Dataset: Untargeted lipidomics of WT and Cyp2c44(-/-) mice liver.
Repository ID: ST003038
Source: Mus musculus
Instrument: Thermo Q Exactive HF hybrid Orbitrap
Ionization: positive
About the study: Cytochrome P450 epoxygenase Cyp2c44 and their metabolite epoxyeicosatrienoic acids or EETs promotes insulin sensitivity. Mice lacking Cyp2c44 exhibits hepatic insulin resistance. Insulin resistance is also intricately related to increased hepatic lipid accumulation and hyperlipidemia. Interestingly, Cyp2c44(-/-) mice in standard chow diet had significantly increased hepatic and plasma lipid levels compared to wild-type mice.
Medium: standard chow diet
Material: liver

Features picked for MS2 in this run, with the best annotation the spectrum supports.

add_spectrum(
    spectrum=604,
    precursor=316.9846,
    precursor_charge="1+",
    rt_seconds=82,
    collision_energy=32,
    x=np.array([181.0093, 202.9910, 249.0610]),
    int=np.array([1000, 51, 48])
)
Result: Unknown.

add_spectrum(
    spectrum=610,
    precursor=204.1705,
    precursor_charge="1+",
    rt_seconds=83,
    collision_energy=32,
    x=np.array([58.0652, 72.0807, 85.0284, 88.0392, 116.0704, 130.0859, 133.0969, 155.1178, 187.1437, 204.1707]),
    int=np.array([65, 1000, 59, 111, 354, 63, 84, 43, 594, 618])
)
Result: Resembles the [M+H]+ spectrum of 3-hydroxypropionyl spermidine (NCCCNCCCCNC(=O)CCO, m/z 218.1863); the precursor differs by -CH2. Formula C9H21N3O2, [M+H]+. Likely change: one CH2 fewer (demethylated form or lower homolog). The scaffold is a hypothesis.
Peaks: 204.1707 precursor | 187.1437 C9H19N2O2+ | 155.1178 C8H15N2O+ | 133.0969 C5H13N2O2+ | 130.0859 C6H12NO2+ | 116.0704 C5H10NO2+ | 88.0392 C3H6NO2+ | 72.0807 C4H10N+ | 58.0652 C3H8N+

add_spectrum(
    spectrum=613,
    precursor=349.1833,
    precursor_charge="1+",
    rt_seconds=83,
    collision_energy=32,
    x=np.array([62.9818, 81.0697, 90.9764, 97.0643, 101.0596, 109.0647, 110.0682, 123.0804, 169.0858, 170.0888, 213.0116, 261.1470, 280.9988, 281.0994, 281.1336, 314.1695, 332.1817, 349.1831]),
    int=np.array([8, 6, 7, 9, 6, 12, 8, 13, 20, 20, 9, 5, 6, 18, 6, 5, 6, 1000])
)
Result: heptaethylene glycol, OCCOCCOCCOCCOCCOCCOCCO; C14H30O8, [M+Na]+. No standard was run. This ion alone may not settle the call. Estimated probability 0.91.
Peaks: 349.1831 precursor | 169.0858 C9H13O3+ | 109.0647 C7H9O+ | 101.0596 C5H9O2+ | 97.0643 C6H9O+ | 81.0697 C6H9+

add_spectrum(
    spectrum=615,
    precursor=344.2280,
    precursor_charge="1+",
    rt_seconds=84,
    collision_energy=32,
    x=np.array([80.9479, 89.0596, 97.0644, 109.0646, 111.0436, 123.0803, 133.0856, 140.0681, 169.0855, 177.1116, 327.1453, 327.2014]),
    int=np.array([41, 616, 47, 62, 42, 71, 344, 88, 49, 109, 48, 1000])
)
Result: heptaethylene glycol, OCCOCCOCCOCCOCCOCCOCCO; C14H30O8, [M+NH4]+. No standard was run. Estimated probability 0.92.
Candidates for C14H30O8 [M+NH4]+, with the chance of each: 0.92 heptaethylene glycol, OCCOCCOCCOCCOCCOCCOCCO | 0.08 other
Peaks: 327.2014 C14H31O8+ | 177.1116 C8H17O4+ | 169.0855 C9H13O3+ | 133.0856 C6H13O3+ | 111.0436 C6H7O2+ | 109.0646 C7H9O+ | 97.0644 C6H9O+ | 89.0596 C4H9O2+

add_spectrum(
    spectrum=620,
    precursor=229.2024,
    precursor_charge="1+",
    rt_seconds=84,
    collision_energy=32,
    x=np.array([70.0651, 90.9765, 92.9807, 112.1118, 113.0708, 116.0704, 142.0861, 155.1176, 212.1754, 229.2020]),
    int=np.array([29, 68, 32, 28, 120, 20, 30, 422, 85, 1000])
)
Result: Likely formula C11H24N4O ([M+H]+, ion C11H25N4O+). Estimated probability 0.90.
Candidates for C11H24N4O [M+H]+, with the chance of each: 0.15 NCCCNCCCCN1CCCNC1=O (in silico) | 0.03 N-(3-aminopropyl)-N'-(3-isocyanatopropyl)butane-1,4-diamine, NCCCNCCCCNCCCN=C=O | 0.82 other
Peaks: 229.2020 precursor | 212.1754 C11H22N3O+ | 155.1176 C8H15N2O+ | 113.0708 C5H9N2O+ | 112.1118 C7H14N+ | 70.0651 C4H8N+

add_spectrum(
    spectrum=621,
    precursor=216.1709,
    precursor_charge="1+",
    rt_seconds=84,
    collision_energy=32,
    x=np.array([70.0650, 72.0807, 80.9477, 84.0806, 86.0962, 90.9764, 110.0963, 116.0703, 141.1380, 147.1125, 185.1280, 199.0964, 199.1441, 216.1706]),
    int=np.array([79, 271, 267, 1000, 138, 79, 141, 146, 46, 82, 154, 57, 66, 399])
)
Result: Likely formula C10H21N3O2 ([M+H]+, ion C10H22N3O2+). Estimated probability 0.86.
Peaks: 216.1706 precursor | 199.1441 C10H19N2O2+ | 185.1280 C9H17N2O2+ | 147.1125 C6H15N2O2+ | 141.1380 C8H17N2+ | 116.0703 C5H10NO2+ | 110.0963 C7H12N+ | 86.0962 C5H12N+ | 84.0806 C5H10N+ | 72.0807 C4H10N+ | 70.0650 C4H8N+

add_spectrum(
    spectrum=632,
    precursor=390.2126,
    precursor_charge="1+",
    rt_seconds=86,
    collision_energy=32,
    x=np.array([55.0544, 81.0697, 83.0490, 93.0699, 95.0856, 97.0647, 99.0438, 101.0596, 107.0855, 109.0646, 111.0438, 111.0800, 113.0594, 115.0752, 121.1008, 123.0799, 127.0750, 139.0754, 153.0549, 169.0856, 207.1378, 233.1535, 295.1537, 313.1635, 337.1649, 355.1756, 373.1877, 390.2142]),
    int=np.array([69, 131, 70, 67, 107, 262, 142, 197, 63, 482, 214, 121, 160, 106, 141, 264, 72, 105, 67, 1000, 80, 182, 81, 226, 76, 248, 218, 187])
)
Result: The ion is C18H32NO8+. Estimated probability 0.91.
Peaks: 390.2142 precursor | 355.1756 C18H27O7+ | 337.1649 C18H25O6+ | 313.1635 C16H25O6+ | 295.1537 C16H23O5+ | 233.1535 C15H21O2+ | 207.1378 C13H19O2+ | 169.0856 C9H13O3+ | 153.0549 C8H9O3+ | 139.0754 C8H11O2+ | 127.0750 C7H11O2+ | 115.0752 C6H11O2+ | 113.0594 C6H9O2+ | 111.0800 C7H11O+ | 111.0438 C6H7O2+ | 109.0646 C7H9O+ | 107.0855 C8H11+ | 101.0596 C5H9O2+ | 99.0438 C5H7O2+ | 97.0647 C6H9O+ | 95.0856 C7H11+ | 93.0699 C7H9+ | 83.0490 C5H7O+ | 81.0697 C6H9+ | 55.0544 C4H7+

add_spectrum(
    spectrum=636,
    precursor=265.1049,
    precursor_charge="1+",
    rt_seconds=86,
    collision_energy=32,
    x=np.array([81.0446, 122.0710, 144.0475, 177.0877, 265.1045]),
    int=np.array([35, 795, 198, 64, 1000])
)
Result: The ion is C12H18NaO5+. This ion alone may not settle the call. Estimated probability 0.97.
Peaks: 265.1045 precursor | 177.0877 C9H14NaO2+

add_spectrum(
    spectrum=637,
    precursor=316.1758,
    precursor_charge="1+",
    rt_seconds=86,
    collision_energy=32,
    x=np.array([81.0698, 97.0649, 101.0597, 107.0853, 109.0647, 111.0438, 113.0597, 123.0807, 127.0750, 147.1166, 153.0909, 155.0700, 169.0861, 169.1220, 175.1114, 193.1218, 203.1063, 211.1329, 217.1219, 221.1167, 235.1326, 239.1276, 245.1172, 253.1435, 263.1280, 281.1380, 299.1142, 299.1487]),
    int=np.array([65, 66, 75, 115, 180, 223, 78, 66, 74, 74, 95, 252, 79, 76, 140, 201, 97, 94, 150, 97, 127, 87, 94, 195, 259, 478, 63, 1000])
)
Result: Likely formula C15H22O6 ([M+NH4]+, ion C15H26NO6+). Estimated probability 0.97.
Peaks: 299.1487 C15H23O6+ | 281.1380 C15H21O5+ | 263.1280 C15H19O4+ | 253.1435 C14H21O4+ | 245.1172 C15H17O3+ | 239.1276 C13H19O4+ | 235.1326 C14H19O3+ | 221.1167 C13H17O3+ | 217.1219 C14H17O2+ | 211.1329 C12H19O3+ | 203.1063 C13H15O2+ | 193.1218 C12H17O2+ | 175.1114 C12H15O+ | 169.1220 C10H17O2+ | 169.0861 C9H13O3+ | 155.0700 C8H11O3+ | 153.0909 C9H13O2+ | 147.1166 C11H15+ | 127.0750 C7H11O2+ | 113.0597 C6H9O2+ | 111.0438 C6H7O2+ | 109.0647 C7H9O+ | 107.0853 C8H11+ | 101.0597 C5H9O2+ | 97.0649 C6H9O+ | 81.0698 C6H9+

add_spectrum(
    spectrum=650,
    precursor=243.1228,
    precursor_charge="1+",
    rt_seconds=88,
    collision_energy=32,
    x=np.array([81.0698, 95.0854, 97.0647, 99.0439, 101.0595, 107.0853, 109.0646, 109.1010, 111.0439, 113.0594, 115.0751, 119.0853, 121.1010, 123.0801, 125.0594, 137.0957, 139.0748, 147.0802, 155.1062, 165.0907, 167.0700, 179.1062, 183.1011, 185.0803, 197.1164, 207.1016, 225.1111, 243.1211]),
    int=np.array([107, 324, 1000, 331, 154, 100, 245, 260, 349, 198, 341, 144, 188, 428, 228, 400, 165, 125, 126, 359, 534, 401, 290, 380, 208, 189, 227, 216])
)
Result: The ion is C12H19O5+. Estimated probability 0.99.
Peaks: 243.1211 precursor | 225.1111 C12H17O4+ | 207.1016 C12H15O3+ | 197.1164 C11H17O3+ | 185.0803 C9H13O4+ | 183.1011 C10H15O3+ | 179.1062 C11H15O2+ | 167.0700 C9H11O3+ | 165.0907 C10H13O2+ | 155.1062 C9H15O2+ | 147.0802 C10H11O+ | 139.0748 C8H11O2+ | 137.0957 C9H13O+ | 125.0594 C7H9O2+ | 119.0853 C9H11+ | 115.0751 C6H11O2+ | 113.0594 C6H9O2+ | 111.0439 C6H7O2+ | 109.1010 C8H13+ | 109.0646 C7H9O+ | 107.0853 C8H11+ | 101.0595 C5H9O2+ | 99.0439 C5H7O2+ | 97.0647 C6H9O+ | 95.0854 C7H11+ | 81.0698 C6H9+

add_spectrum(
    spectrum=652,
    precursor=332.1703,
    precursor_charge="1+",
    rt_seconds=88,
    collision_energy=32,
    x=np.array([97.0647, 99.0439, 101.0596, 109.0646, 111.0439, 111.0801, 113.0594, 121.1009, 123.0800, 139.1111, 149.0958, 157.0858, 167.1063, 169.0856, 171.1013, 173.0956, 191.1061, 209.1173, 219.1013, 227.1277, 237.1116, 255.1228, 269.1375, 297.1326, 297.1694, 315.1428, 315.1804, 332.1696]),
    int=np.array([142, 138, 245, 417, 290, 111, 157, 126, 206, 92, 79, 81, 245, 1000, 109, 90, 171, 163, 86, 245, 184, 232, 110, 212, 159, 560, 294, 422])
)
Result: Likely formula C15H22O7 ([M+NH4]+, ion C15H26NO7+). Estimated probability 0.93.
Peaks: 332.1696 precursor | 315.1428 C15H23O7+ | 297.1326 C15H21O6+ | 269.1375 C14H21O5+ | 255.1228 C13H19O5+ | 237.1116 C13H17O4+ | 227.1277 C12H19O4+ | 219.1013 C13H15O3+ | 209.1173 C12H17O3+ | 191.1061 C12H15O2+ | 173.0956 C12H13O+ | 171.1013 C9H15O3+ | 169.0856 C9H13O3+ | 167.1063 C10H15O2+ | 157.0858 C8H13O3+ | 149.0958 C10H13O+ | 139.1111 C9H15O+ | 113.0594 C6H9O2+ | 111.0801 C7H11O+ | 111.0439 C6H7O2+ | 109.0646 C7H9O+ | 101.0596 C5H9O2+ | 99.0439 C5H7O2+ | 97.0647 C6H9O+

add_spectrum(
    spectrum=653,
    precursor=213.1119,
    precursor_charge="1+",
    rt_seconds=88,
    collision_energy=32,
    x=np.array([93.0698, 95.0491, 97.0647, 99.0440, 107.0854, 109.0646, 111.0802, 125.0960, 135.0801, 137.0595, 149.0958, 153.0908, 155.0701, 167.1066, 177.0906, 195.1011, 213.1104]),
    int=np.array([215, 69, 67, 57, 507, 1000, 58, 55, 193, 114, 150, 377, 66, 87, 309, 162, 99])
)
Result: The ion is C11H17O4+. Estimated probability 1.00.
Peaks: 213.1104 precursor | 195.1011 C11H15O3+ | 177.0906 C11H13O2+ | 167.1066 C10H15O2+ | 155.0701 C8H11O3+ | 153.0908 C9H13O2+ | 149.0958 C10H13O+ | 137.0595 C8H9O2+ | 135.0801 C9H11O+ | 125.0960 C8H13O+ | 111.0802 C7H11O+ | 109.0646 C7H9O+ | 107.0854 C8H11+ | 99.0440 C5H7O2+ | 97.0647 C6H9O+ | 95.0491 C6H7O+ | 93.0698 C7H9+

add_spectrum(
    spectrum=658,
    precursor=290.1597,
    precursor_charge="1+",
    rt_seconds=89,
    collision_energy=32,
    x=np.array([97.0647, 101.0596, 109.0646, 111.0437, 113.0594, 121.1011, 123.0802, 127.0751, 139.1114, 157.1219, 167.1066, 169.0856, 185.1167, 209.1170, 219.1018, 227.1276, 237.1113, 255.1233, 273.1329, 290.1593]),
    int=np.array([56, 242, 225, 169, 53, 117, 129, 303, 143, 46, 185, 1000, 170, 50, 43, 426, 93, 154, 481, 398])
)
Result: The ion is C13H24NO6+. Estimated probability 0.98.
Peaks: 290.1593 precursor | 273.1329 C13H21O6+ | 255.1233 C13H19O5+ | 237.1113 C13H17O4+ | 227.1276 C12H19O4+ | 219.1018 C13H15O3+ | 209.1170 C12H17O3+ | 185.1167 C10H17O3+ | 169.0856 C9H13O3+ | 167.1066 C10H15O2+ | 157.1219 C9H17O2+ | 139.1114 C9H15O+ | 127.0751 C7H11O2+ | 113.0594 C6H9O2+ | 111.0437 C6H7O2+ | 109.0646 C7H9O+ | 101.0596 C5H9O2+ | 97.0647 C6H9O+

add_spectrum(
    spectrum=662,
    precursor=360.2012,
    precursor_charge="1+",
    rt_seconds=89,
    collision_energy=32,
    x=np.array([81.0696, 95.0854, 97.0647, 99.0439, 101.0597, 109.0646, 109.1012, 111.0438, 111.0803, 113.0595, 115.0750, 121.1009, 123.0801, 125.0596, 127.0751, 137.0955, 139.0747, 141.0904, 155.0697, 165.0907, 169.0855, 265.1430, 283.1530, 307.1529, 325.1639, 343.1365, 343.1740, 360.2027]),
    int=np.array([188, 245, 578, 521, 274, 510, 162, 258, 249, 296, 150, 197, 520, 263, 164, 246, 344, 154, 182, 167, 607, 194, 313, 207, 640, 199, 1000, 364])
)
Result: Likely formula C17H26O7 ([M+NH4]+, ion C17H30NO7+). Estimated probability 0.94.
Peaks: 360.2027 precursor | 343.1740 C17H27O7+ | 325.1639 C17H25O6+ | 307.1529 C17H23O5+ | 283.1530 C15H23O5+ | 265.1430 C15H21O4+ | 169.0855 C9H13O3+ | 165.0907 C10H13O2+ | 155.0697 C8H11O3+ | 141.0904 C8H13O2+ | 139.0747 C8H11O2+ | 137.0955 C9H13O+ | 127.0751 C7H11O2+ | 125.0596 C7H9O2+ | 115.0750 C6H11O2+ | 113.0595 C6H9O2+ | 111.0803 C7H11O+ | 111.0438 C6H7O2+ | 109.1012 C8H13+ | 109.0646 C7H9O+ | 101.0597 C5H9O2+ | 99.0439 C5H7O2+ | 97.0647 C6H9O+ | 95.0854 C7H11+ | 81.0696 C6H9+

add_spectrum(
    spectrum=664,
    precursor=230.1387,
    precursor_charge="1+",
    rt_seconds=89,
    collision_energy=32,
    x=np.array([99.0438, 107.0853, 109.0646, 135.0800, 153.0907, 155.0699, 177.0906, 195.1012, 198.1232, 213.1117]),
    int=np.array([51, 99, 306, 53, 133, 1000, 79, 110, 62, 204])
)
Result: The ion is C11H20NO4+. Estimated probability 1.00.
Peaks: 213.1117 C11H17O4+ | 195.1012 C11H15O3+ | 177.0906 C11H13O2+ | 155.0699 C8H11O3+ | 153.0907 C9H13O2+ | 135.0800 C9H11O+ | 109.0646 C7H9O+ | 107.0853 C8H11+ | 99.0438 C5H7O2+

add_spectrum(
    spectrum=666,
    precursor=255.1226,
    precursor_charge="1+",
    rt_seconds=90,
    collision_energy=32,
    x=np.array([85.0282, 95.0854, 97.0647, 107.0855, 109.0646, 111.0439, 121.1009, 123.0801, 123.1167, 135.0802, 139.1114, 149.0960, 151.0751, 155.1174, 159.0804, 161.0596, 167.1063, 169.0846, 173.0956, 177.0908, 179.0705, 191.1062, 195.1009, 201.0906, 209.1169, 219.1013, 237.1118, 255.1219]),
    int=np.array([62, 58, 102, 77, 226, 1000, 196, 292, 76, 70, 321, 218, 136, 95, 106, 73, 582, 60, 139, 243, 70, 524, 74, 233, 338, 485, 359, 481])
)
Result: The ion is C13H19O5+. Estimated probability 0.99. May be an in-source fragment of 652.
Peaks: 255.1219 precursor | 237.1118 C13H17O4+ | 219.1013 C13H15O3+ | 209.1169 C12H17O3+ | 201.0906 C13H13O2+ | 195.1009 C11H15O3+ | 191.1062 C12H15O2+ | 179.0705 C10H11O3+ | 177.0908 C11H13O2+ | 173.0956 C12H13O+ | 169.0846 C9H13O3+ | 167.1063 C10H15O2+ | 161.0596 C10H9O2+ | 159.0804 C11H11O+ | 151.0751 C9H11O2+ | 149.0960 C10H13O+ | 139.1114 C9H15O+ | 135.0802 C9H11O+ | 111.0439 C6H7O2+ | 109.0646 C7H9O+ | 107.0855 C8H11+ | 97.0647 C6H9O+ | 95.0854 C7H11+ | 85.0282 C4H5O2+

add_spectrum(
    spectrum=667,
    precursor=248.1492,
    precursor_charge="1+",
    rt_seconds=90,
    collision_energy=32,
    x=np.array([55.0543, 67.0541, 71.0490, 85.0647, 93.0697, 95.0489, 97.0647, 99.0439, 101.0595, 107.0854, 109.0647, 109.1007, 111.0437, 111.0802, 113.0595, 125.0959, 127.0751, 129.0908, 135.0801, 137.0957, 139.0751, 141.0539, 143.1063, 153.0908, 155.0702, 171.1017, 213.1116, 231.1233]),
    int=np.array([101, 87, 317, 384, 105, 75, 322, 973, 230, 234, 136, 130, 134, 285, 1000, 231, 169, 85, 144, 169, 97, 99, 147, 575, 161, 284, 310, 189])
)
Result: The ion is C11H22NO5+. This ion alone may not settle the call. Estimated probability 0.95.
Peaks: 231.1233 C11H19O5+ | 213.1116 C11H17O4+ | 171.1017 C9H15O3+ | 155.0702 C8H11O3+ | 153.0908 C9H13O2+ | 143.1063 C8H15O2+ | 139.0751 C8H11O2+ | 137.0957 C9H13O+ | 135.0801 C9H11O+ | 129.0908 C7H13O2+ | 127.0751 C7H11O2+ | 125.0959 C8H13O+ | 113.0595 C6H9O2+ | 111.0802 C7H11O+ | 111.0437 C6H7O2+ | 109.1007 C8H13+ | 109.0647 C7H9O+ | 107.0854 C8H11+ | 101.0595 C5H9O2+ | 99.0439 C5H7O2+ | 97.0647 C6H9O+ | 95.0489 C6H7O+ | 93.0697 C7H9+ | 85.0647 C5H9O+ | 71.0490 C4H7O+ | 67.0541 C5H7+ | 55.0543 C4H7+

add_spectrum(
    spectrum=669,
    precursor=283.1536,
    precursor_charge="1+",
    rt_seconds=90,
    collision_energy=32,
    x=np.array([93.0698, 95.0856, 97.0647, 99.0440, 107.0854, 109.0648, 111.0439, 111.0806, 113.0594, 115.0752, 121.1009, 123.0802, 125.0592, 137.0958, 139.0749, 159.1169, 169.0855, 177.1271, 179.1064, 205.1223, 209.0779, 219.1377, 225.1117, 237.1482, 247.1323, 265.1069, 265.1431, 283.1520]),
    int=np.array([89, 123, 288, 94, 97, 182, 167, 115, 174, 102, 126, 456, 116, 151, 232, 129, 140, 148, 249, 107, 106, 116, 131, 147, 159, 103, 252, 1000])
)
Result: The ion is C15H23O5+. Estimated probability 0.97.
Peaks: 283.1520 precursor | 265.1431 C15H21O4+ | 247.1323 C15H19O3+ | 237.1482 C14H21O3+ | 225.1117 C12H17O4+ | 219.1377 C14H19O2+ | 205.1223 C13H17O2+ | 179.1064 C11H15O2+ | 177.1271 C12H17O+ | 169.0855 C9H13O3+ | 159.1169 C12H15+ | 139.0749 C8H11O2+ | 137.0958 C9H13O+ | 125.0592 C7H9O2+ | 115.0752 C6H11O2+ | 113.0594 C6H9O2+ | 111.0806 C7H11O+ | 111.0439 C6H7O2+ | 109.0648 C7H9O+ | 107.0854 C8H11+ | 99.0440 C5H7O2+ | 97.0647 C6H9O+ | 95.0856 C7H11+ | 93.0698 C7H9+

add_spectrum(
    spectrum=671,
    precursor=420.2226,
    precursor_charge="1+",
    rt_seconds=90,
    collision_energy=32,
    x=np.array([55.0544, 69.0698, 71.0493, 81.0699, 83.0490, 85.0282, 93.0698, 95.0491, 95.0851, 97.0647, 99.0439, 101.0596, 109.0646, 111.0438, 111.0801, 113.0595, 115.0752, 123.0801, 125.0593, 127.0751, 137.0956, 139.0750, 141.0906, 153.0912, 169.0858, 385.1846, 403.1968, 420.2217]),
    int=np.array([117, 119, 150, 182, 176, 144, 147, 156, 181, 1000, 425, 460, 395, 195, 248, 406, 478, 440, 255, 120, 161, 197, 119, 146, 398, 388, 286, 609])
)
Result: Ion formula probably C19H34NO9+. Estimated probability 0.71.
Peaks: 420.2217 precursor | 403.1968 C19H31O9+ | 385.1846 C19H29O8+ | 169.0858 C9H13O3+ | 153.0912 C9H13O2+ | 141.0906 C8H13O2+ | 139.0750 C8H11O2+ | 137.0956 C9H13O+ | 127.0751 C7H11O2+ | 125.0593 C7H9O2+ | 115.0752 C6H11O2+ | 113.0595 C6H9O2+ | 111.0801 C7H11O+ | 111.0438 C6H7O2+ | 109.0646 C7H9O+ | 101.0596 C5H9O2+ | 99.0439 C5H7O2+ | 97.0647 C6H9O+ | 95.0851 C7H11+ | 95.0491 C6H7O+ | 93.0698 C7H9+ | 85.0282 C4H5O2+ | 83.0490 C5H7O+ | 81.0699 C6H9+ | 71.0493 C4H7O+ | 69.0698 C5H9+ | 55.0544 C4H7+

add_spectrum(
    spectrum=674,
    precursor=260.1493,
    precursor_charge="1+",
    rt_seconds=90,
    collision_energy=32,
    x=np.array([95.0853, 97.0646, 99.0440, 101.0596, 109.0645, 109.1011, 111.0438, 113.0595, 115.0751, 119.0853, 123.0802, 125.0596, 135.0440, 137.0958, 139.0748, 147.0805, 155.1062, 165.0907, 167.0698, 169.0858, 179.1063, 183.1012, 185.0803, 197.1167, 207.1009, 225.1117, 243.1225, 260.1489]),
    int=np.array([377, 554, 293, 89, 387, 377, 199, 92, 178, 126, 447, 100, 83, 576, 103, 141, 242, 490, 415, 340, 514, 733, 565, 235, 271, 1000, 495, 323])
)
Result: The ion is C12H22NO5+. Estimated probability 1.00.
Peaks: 260.1489 precursor | 243.1225 C12H19O5+ | 225.1117 C12H17O4+ | 207.1009 C12H15O3+ | 197.1167 C11H17O3+ | 185.0803 C9H13O4+ | 183.1012 C10H15O3+ | 179.1063 C11H15O2+ | 169.0858 C9H13O3+ | 167.0698 C9H11O3+ | 165.0907 C10H13O2+ | 155.1062 C9H15O2+ | 147.0805 C10H11O+ | 139.0748 C8H11O2+ | 137.0958 C9H13O+ | 135.0440 C8H7O2+ | 125.0596 C7H9O2+ | 119.0853 C9H11+ | 115.0751 C6H11O2+ | 113.0595 C6H9O2+ | 111.0438 C6H7O2+ | 109.1011 C8H13+ | 109.0645 C7H9O+ | 101.0596 C5H9O2+ | 99.0440 C5H7O2+ | 97.0646 C6H9O+ | 95.0853 C7H11+

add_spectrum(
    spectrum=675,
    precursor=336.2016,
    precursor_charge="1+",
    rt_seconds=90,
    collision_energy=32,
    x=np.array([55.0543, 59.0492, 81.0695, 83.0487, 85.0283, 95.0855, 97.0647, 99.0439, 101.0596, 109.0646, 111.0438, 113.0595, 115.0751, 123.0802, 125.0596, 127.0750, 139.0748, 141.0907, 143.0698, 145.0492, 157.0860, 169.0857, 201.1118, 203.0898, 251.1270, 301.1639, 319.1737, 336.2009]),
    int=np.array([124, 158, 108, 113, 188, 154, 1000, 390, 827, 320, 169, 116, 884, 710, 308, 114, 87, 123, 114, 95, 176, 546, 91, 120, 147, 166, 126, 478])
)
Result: Likely formula C15H26O7 ([M+NH4]+, ion C15H30NO7+). Estimated probability 0.89.
Peaks: 336.2009 precursor | 319.1737 C15H27O7+ | 301.1639 C15H25O6+ | 251.1270 C14H19O4+ | 203.0898 C9H15O5+ | 201.1118 C10H17O4+ | 169.0857 C9H13O3+ | 157.0860 C8H13O3+ | 145.0492 C6H9O4+ | 143.0698 C7H11O3+ | 141.0907 C8H13O2+ | 139.0748 C8H11O2+ | 127.0750 C7H11O2+ | 125.0596 C7H9O2+ | 115.0751 C6H11O2+ | 113.0595 C6H9O2+ | 111.0438 C6H7O2+ | 109.0646 C7H9O+ | 101.0596 C5H9O2+ | 99.0439 C5H7O2+ | 97.0647 C6H9O+ | 95.0855 C7H11+ | 85.0283 C4H5O2+ | 83.0487 C5H7O+ | 81.0695 C6H9+ | 59.0492 C3H7O+ | 55.0543 C4H7+

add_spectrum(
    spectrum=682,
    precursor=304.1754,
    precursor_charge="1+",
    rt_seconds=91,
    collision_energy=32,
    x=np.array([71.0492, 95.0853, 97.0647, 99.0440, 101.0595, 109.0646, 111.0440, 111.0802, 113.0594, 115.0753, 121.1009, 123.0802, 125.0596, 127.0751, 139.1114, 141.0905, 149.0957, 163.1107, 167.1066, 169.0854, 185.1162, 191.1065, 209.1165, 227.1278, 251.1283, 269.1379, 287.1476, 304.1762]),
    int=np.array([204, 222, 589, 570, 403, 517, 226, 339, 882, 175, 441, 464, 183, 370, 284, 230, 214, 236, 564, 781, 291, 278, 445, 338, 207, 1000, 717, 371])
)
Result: Likely formula C14H22O6 ([M+NH4]+, ion C14H26NO6+). Estimated probability 0.94.
Peaks: 304.1762 precursor | 287.1476 C14H23O6+ | 269.1379 C14H21O5+ | 251.1283 C14H19O4+ | 227.1278 C12H19O4+ | 209.1165 C12H17O3+ | 191.1065 C12H15O2+ | 185.1162 C10H17O3+ | 169.0854 C9H13O3+ | 167.1066 C10H15O2+ | 163.1107 C11H15O+ | 149.0957 C10H13O+ | 141.0905 C8H13O2+ | 139.1114 C9H15O+ | 127.0751 C7H11O2+ | 125.0596 C7H9O2+ | 115.0753 C6H11O2+ | 113.0594 C6H9O2+ | 111.0802 C7H11O+ | 111.0440 C6H7O2+ | 109.0646 C7H9O+ | 101.0595 C5H9O2+ | 99.0440 C5H7O2+ | 97.0647 C6H9O+ | 95.0853 C7H11+ | 71.0492 C4H7O+
